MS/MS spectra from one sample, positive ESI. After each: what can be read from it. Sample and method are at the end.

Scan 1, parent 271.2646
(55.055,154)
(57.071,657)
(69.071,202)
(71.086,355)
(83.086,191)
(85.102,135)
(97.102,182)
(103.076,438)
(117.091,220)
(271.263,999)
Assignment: Ion C17H35O2+, likely [M+H]+ of C17H34O2; structure open. Likely class: Fatty Acyls. RT = 45.6 min.
Structure candidates for C17H34O2 [M+H]+, most likely first: Methyl hexadecanoate, CCCCCCCCCCCCCCCC(=O)OC: 0.38; not listed: 0.62
Peak formulas, by exact mass: 271.263 precursor; 117.091 C6H13O2+; 103.076 C5H11O2+; 97.102 C7H13+; 85.102 C6H13+; 83.086 C6H11+; 71.086 C5H11+; 69.071 C5H9+; 57.071 C4H9+; 55.055 C4H7+

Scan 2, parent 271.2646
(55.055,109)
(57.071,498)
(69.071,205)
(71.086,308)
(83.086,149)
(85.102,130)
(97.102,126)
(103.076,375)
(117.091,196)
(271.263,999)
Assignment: Ion C17H35O2+, likely [M+H]+ of C17H34O2; structure open. Likely class: Fatty Acyls. RT = 45.6 min.
Structure candidates for C17H34O2 [M+H]+, most likely first: Methyl hexadecanoate, CCCCCCCCCCCCCCCC(=O)OC: 0.38; not listed: 0.62
Peak formulas, by exact mass: 271.263 precursor; 117.091 C6H13O2+; 103.076 C5H11O2+; 97.102 C7H13+; 85.102 C6H13+; 83.086 C6H11+; 71.086 C5H11+; 69.071 C5H9+; 57.071 C4H9+; 55.055 C4H7+

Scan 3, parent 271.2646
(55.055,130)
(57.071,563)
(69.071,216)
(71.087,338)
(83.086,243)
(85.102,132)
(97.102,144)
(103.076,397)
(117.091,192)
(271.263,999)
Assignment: Ion C17H35O2+, likely [M+H]+ of C17H34O2; structure open. RT = 45.6 min.
Structure candidates for C17H34O2 [M+H]+, most likely first: Methyl hexadecanoate, CCCCCCCCCCCCCCCC(=O)OC: 0.38; not listed: 0.62
Peak formulas, by exact mass: 271.263 precursor; 117.091 C6H13O2+; 103.076 C5H11O2+; 97.102 C7H13+; 85.102 C6H13+; 83.086 C6H11+; 71.087 C5H11+; 69.071 C5H9+; 57.071 C4H9+; 55.055 C4H7+

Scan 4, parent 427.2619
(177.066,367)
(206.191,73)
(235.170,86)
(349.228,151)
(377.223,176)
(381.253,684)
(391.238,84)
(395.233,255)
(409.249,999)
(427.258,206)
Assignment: Unassigned. RT = 45.7 min

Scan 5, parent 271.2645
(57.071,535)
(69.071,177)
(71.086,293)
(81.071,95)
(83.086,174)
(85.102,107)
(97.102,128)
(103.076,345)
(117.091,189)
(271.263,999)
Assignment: Ion C17H35O2+, likely [M+H]+ of C17H34O2; structure open. RT = 45.7 min.
Structure candidates for C17H34O2 [M+H]+, most likely first: Methyl hexadecanoate, CCCCCCCCCCCCCCCC(=O)OC: 0.38; not listed: 0.62
Peak formulas, by exact mass: 271.263 precursor; 117.091 C6H13O2+; 103.076 C5H11O2+; 97.102 C7H13+; 85.102 C6H13+; 83.086 C6H11+; 81.071 C6H9+; 71.086 C5H11+; 69.071 C5H9+; 57.071 C4H9+

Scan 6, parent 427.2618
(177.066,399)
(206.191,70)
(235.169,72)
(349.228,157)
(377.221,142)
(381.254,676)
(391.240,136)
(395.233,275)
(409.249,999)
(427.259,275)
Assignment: Unknown. RT = 45.7 min

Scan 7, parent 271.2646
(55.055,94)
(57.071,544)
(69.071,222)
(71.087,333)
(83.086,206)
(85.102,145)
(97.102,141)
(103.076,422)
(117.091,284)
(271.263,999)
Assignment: Ion C17H35O2+, likely [M+H]+ of C17H34O2; structure open. RT = 45.7 min.
Structure candidates for C17H34O2 [M+H]+, most likely first: Methyl hexadecanoate, CCCCCCCCCCCCCCCC(=O)OC: 0.38; not listed: 0.62
Peak formulas, by exact mass: 271.263 precursor; 117.091 C6H13O2+; 103.076 C5H11O2+; 97.102 C7H13+; 85.102 C6H13+; 83.086 C6H11+; 71.087 C5H11+; 69.071 C5H9+; 57.071 C4H9+; 55.055 C4H7+

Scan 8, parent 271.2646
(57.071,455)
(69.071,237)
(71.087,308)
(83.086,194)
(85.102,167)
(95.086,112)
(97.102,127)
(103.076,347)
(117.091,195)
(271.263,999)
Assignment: Ion C17H35O2+, likely [M+H]+ of C17H34O2; structure open. RT = 45.8 min.
Structure candidates for C17H34O2 [M+H]+, most likely first: Methyl hexadecanoate, CCCCCCCCCCCCCCCC(=O)OC: 0.38; not listed: 0.62
Peak formulas, by exact mass: 271.263 precursor; 117.091 C6H13O2+; 103.076 C5H11O2+; 97.102 C7H13+; 95.086 C7H11+; 85.102 C6H13+; 83.086 C6H11+; 71.087 C5H11+; 69.071 C5H9+; 57.071 C4H9+

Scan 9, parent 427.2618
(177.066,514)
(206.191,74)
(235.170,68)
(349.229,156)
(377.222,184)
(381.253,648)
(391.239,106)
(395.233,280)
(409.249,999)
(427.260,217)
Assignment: Unassigned. RT = 45.8 min

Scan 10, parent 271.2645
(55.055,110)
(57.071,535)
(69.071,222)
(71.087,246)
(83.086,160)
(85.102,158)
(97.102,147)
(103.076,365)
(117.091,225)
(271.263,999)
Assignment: Ion C17H35O2+, likely [M+H]+ of C17H34O2; structure open. Likely class: Fatty Acyls. RT = 45.8 min.
Structure candidates for C17H34O2 [M+H]+, most likely first: Methyl hexadecanoate, CCCCCCCCCCCCCCCC(=O)OC: 0.38; not listed: 0.62
Peak formulas, by exact mass: 271.263 precursor; 117.091 C6H13O2+; 103.076 C5H11O2+; 97.102 C7H13+; 85.102 C6H13+; 83.086 C6H11+; 71.087 C5H11+; 69.071 C5H9+; 57.071 C4H9+; 55.055 C4H7+

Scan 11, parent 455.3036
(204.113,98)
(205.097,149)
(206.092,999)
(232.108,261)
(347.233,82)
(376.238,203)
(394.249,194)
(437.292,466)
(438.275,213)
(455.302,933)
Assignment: Unassigned. RT = 45.8 min

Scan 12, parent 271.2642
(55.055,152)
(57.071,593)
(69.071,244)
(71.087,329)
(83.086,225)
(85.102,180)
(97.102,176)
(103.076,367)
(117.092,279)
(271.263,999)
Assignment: Ion C17H35O2+, likely [M+H]+ of C17H34O2; structure open. RT = 45.8 min.
Structure candidates for C17H34O2 [M+H]+, most likely first: Methyl hexadecanoate, CCCCCCCCCCCCCCCC(=O)OC: 0.38; not listed: 0.62
Peak formulas, by exact mass: 271.263 precursor; 117.092 C6H13O2+; 103.076 C5H11O2+; 97.102 C7H13+; 85.102 C6H13+; 83.086 C6H11+; 71.087 C5H11+; 69.071 C5H9+; 57.071 C4H9+; 55.055 C4H7+

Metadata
Species: Streptomyces coelicolor
Mass spectrometer: Diones UltiMate 3000
Preparation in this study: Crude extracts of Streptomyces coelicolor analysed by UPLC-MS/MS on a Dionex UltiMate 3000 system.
Project: Streptomyces data August 2019
